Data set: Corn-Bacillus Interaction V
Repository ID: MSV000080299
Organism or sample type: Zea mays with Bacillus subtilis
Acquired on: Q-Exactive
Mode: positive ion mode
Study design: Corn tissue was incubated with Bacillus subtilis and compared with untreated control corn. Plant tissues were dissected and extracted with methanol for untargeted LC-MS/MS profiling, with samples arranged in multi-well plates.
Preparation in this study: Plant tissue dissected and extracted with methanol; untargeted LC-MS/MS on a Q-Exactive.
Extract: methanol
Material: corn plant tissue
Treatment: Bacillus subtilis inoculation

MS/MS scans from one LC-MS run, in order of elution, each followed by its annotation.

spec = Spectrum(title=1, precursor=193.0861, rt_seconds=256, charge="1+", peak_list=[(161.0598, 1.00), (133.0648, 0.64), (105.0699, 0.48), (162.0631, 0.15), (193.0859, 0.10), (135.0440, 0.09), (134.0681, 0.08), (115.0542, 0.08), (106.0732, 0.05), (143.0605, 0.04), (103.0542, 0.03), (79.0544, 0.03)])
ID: Sinapyl alcohol, C11H14O4, [M+H-H2O]+, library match (level 2). SMILES COc1cc(C=CCO)cc(OC)c1O.
Peak formulas, by exact mass: 79.0544 = C6H7+ | 103.0542 = C8H7+ loss of C3H6O3 | 105.0699 = C8H9+ loss of C3H4O3 | 115.0542 = C9H7+ loss of C2H6O3 | 133.0648 = C9H9O+ loss of C2H4O2 | 135.0440 = C8H7O2+ loss of C3H6O | 161.0598 = C10H9O2+ loss of CH4O | 193.0859 = C11H13O3+ precursor

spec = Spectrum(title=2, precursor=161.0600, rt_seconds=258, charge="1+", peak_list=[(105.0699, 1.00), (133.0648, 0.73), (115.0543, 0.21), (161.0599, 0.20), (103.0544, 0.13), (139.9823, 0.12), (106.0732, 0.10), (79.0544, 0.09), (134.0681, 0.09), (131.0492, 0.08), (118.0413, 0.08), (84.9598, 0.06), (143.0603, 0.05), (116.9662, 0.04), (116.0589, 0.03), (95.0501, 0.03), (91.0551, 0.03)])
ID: Ion formula C10H9O2+; adduct and structure open. May be an in-source fragment. Confidence 1.00.
Peak formulas, by exact mass: 79.0544 = C6H7+ loss of C4H2O2 | 103.0544 = C8H7+ loss of C2H2O2 | 105.0699 = C8H9+ loss of C2O2 | 115.0543 = C9H7+ loss of CH2O2 | 131.0492 = C9H7O+ loss of CH2O | 133.0648 = C9H9O+ loss of CO | 161.0599 = C10H9O2+ precursor

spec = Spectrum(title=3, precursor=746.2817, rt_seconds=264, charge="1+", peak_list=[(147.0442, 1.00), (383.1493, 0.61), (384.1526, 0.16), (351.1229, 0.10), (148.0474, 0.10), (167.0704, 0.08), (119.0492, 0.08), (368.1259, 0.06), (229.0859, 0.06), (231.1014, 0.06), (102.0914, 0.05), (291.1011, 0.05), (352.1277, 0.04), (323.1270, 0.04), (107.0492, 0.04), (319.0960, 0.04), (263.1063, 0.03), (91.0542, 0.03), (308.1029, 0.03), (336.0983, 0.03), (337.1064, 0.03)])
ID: Likely formula C40H40O13 ([M+NH4]+, ion C40H44NO13+). Confidence 0.98.
Peak formulas, by exact mass: 119.0492 = C8H7O+ | 147.0442 = C9H7O2+ | 167.0704 = C9H11O3+ | 229.0859 = C14H13O3+ | 231.1014 = C14H15O3+ | 291.1011 = C19H15O3+ | 351.1229 = C21H19O5+ | 383.1493 = C22H23O6+
Chance of each structure for C40H40O13 [M+NH4]+: 0.30 COc1cc(C2OC(c3cc(OC)c(O)c(OC)c3)C(COC(=O)C=Cc3ccc(O)cc3)C2COC(=O)C=Cc2ccc(O)cc2)cc(OC)c1O | 0.07 COc1cc(C2OC(c3cc(OC)c(O)c(OC)c3)C(COC(=O)C=Cc3ccc(O)cc3)C2COC(=O)C=Cc2ccc(O)cc2)cc(CO)c1O | 0.63 not listed

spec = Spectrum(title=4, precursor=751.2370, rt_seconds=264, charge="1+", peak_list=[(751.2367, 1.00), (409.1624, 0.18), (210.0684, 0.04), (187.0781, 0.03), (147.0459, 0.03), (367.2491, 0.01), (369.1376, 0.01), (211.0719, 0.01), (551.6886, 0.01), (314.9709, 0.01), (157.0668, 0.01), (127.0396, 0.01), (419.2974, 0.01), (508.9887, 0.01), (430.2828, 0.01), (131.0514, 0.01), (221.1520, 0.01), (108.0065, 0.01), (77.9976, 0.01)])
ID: Likely formula C40H40O13 ([M+Na]+, ion C40H40NaO13+). This ion alone may not settle the call. Confidence 0.92.
Peak formulas, by exact mass: 127.0396 = C6H7O3+ | 210.0684 = C14H10O2+• | 751.2367 = C40H40NaO13+ precursor

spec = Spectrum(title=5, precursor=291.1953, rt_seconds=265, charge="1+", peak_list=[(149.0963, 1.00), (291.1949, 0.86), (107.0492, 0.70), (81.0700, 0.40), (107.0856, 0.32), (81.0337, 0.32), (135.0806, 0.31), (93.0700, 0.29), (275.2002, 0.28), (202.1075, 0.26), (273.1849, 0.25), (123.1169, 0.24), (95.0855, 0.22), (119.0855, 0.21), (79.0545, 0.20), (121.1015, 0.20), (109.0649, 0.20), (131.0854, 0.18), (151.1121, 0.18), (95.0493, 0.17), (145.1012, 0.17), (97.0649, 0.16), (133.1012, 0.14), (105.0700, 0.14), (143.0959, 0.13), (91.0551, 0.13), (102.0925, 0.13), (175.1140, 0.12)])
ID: Ion formula C18H27O3+; adduct and structure open. Confidence 1.00.
Peak formulas, by exact mass: 79.0545 = C6H7+ | 81.0337 = C5H5O+ | 81.0700 = C6H9+ | 91.0551 = C7H7+ | 93.0700 = C7H9+ | 95.0493 = C6H7O+ | 95.0855 = C7H11+ | 97.0649 = C6H9O+ | 105.0700 = C8H9+ | 107.0492 = C7H7O+ | 107.0856 = C8H11+ | 109.0649 = C7H9O+ | 119.0855 = C9H11+ | 121.1015 = C9H13+ | 123.1169 = C9H15+ | 131.0854 = C10H11+ | 133.1012 = C10H13+ | 135.0806 = C9H11O+ | 145.1012 = C11H13+ | 149.0963 = C10H13O+ | 151.1121 = C10H15O+ | 273.1849 = C18H25O2+ loss of H2O | 291.1949 = C18H27O3+ precursor

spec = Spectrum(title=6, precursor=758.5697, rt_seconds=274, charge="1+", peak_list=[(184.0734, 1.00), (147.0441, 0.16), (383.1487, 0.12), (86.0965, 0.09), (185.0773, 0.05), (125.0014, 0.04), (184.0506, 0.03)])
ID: Level 3: PC 34:2 | C42H80NO8P | [M+H]+. Only the total of carbons and double bonds is known.
Peak formulas, by exact mass: 86.0965 = C5H12N+ | 147.0441 = C9H7O2+ | 184.0734 = C5H15NO4P+

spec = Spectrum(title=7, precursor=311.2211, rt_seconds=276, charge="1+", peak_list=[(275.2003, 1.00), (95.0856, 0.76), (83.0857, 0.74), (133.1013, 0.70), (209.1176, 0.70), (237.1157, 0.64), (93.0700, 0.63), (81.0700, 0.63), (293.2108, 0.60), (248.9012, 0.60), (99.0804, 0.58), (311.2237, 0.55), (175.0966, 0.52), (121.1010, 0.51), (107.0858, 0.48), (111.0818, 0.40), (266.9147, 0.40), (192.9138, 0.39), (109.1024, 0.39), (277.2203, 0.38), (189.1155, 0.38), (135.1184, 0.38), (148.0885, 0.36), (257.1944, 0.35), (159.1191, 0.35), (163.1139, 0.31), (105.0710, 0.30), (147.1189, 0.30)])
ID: Ion formula C18H31O4+; adduct and structure open. Confidence 1.00.
Peak formulas, by exact mass: 81.0700 = C6H9+ | 83.0857 = C6H11+ | 93.0700 = C7H9+ | 95.0856 = C7H11+ | 99.0804 = C6H11O+ | 107.0858 = C8H11+ | 121.1010 = C9H13+ | 133.1013 = C10H13+ | 148.0885 = C10H12O+• | 175.0966 = C8H15O4+ | 209.1176 = C12H17O3+ | 275.2003 = C18H27O2+ loss of 2 H2O | 293.2108 = C18H29O3+ loss of H2O | 311.2237 = C18H31O4+ precursor

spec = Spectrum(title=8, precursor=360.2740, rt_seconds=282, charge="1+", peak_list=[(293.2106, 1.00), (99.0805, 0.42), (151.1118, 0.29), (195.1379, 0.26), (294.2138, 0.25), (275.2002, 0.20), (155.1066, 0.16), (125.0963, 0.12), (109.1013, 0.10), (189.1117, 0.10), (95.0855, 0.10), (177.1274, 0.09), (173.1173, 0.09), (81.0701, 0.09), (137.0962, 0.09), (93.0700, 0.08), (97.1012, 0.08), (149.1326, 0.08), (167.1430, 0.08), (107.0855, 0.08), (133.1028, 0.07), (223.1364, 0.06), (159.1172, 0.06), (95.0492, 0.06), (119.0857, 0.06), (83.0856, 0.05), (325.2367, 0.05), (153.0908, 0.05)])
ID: Likely formula C19H34O5 ([M+NH4]+, ion C19H38NO5+). Confidence 0.99.
Peak formulas, by exact mass: 81.0701 = C6H9+ | 83.0856 = C6H11+ | 93.0700 = C7H9+ | 95.0492 = C6H7O+ | 95.0855 = C7H11+ | 97.1012 = C7H13+ | 99.0805 = C6H11O+ | 107.0855 = C8H11+ | 109.1013 = C8H13+ | 119.0857 = C9H11+ | 125.0963 = C8H13O+ | 137.0962 = C9H13O+ | 149.1326 = C11H17+ | 151.1118 = C10H15O+ | 153.0908 = C9H13O2+ | 155.1066 = C9H15O2+ | 159.1172 = C12H15+ | 167.1430 = C11H19O+ | 173.1173 = C9H17O3+ | 177.1274 = C12H17O+ | 189.1117 = C9H17O4+ | 195.1379 = C12H19O2+ | 275.2002 = C18H27O2+ loss of CH11NO3 | 293.2106 = C18H29O3+ loss of CH9NO2 | 325.2367 = C19H33O4+ loss of H2O + NH3

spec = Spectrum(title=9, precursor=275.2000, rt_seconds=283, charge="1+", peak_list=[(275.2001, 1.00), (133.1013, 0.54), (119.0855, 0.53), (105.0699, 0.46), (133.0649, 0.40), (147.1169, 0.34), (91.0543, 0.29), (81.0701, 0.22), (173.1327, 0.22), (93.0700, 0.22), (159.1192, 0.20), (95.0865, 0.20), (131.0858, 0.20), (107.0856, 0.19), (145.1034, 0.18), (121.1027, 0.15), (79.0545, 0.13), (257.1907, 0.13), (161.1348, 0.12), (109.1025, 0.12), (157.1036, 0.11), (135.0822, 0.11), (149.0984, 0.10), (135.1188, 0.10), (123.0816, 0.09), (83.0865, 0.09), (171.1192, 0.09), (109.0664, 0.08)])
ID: Ion formula C18H27O2+; adduct and structure open. Class: Fatty Acyls. Confidence 1.00.
Peak formulas, by exact mass: 79.0545 = C6H7+ | 81.0701 = C6H9+ | 83.0865 = C6H11+ | 91.0543 = C7H7+ | 93.0700 = C7H9+ | 95.0865 = C7H11+ | 105.0699 = C8H9+ | 107.0856 = C8H11+ | 119.0855 = C9H11+ | 131.0858 = C10H11+ | 133.0649 = C9H9O+ | 133.1013 = C10H13+ | 147.1169 = C11H15+ | 173.1327 = C13H17+ | 257.1907 = C18H25O+ loss of H2O | 275.2001 = C18H27O2+ precursor

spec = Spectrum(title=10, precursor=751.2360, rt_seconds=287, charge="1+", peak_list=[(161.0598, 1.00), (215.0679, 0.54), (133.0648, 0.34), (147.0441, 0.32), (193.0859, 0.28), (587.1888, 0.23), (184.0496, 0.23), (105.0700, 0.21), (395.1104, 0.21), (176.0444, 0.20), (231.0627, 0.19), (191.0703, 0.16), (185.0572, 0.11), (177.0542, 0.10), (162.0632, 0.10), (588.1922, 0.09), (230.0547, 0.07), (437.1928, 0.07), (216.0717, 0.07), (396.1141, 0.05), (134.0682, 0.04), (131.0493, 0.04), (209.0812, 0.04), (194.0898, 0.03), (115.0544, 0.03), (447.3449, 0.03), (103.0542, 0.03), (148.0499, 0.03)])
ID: Likely formula C40H40O13 ([M+Na]+, ion C40H40NaO13+). Confidence 0.94.
Peak formulas, by exact mass: 105.0700 = C8H9+ | 133.0648 = C9H9O+ | 147.0441 = C9H7O2+ | 161.0598 = C10H9O2+ | 176.0444 = C8H9NaO3+• | 177.0542 = C10H9O3+ | 184.0496 = C10H9NaO2+• | 185.0572 = C10H10NaO2+ | 191.0703 = C11H11O3+ | 193.0859 = C11H13O3+ | 215.0679 = C11H12NaO3+ | 231.0627 = C11H12NaO4+ | 395.1104 = C20H20NaO7+ | 437.1928 = C24H30NaO6+

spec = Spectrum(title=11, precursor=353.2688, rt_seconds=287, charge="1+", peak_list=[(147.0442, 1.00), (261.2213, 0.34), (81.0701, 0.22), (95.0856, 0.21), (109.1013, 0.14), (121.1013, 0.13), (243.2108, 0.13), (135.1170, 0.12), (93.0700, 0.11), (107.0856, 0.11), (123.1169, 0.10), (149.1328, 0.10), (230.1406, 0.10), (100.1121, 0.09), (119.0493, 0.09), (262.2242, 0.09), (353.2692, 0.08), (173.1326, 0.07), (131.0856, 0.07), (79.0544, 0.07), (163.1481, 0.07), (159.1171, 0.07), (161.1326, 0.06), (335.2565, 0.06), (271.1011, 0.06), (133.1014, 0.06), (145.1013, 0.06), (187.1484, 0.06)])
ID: Ion formula C21H37O4+; adduct and structure open. Confidence 1.00.
Peak formulas, by exact mass: 79.0544 = C6H7+ | 81.0701 = C6H9+ | 93.0700 = C7H9+ | 95.0856 = C7H11+ | 107.0856 = C8H11+ | 109.1013 = C8H13+ | 119.0493 = C8H7O+ | 121.1013 = C9H13+ | 123.1169 = C9H15+ | 131.0856 = C10H11+ | 133.1014 = C10H13+ | 135.1170 = C10H15+ | 145.1013 = C11H13+ | 147.0442 = C9H7O2+ | 149.1328 = C11H17+ | 159.1171 = C12H15+ | 161.1326 = C12H17+ | 163.1481 = C12H19+ | 173.1326 = C13H17+ | 187.1484 = C14H19+ | 243.2108 = C18H27+ | 261.2213 = C18H29O+ loss of C3H8O3 | 335.2565 = C21H35O3+ loss of H2O | 353.2692 = C21H37O4+ precursor

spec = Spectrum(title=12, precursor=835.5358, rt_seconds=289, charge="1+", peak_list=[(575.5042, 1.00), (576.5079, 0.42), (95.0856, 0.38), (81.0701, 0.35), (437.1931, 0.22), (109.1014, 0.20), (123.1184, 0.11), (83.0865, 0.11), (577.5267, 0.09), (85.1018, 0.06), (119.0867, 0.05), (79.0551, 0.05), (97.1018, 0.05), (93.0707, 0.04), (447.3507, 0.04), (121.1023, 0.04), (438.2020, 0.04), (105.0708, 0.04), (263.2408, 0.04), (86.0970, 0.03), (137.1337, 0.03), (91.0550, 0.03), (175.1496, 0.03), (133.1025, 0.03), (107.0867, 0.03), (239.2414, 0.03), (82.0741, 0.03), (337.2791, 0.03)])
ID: Likely formula C43H79O13P ([M+H]+, ion C43H80O13P+). Confidence 0.94.
Peak formulas, by exact mass: 79.0551 = C6H7+ | 81.0701 = C6H9+ | 83.0865 = C6H11+ | 85.1018 = C6H13+ | 93.0707 = C7H9+ | 95.0856 = C7H11+ | 97.1018 = C7H13+ | 109.1014 = C8H13+ | 437.1931 = C19H34O9P+ | 575.5042 = C37H67O4+
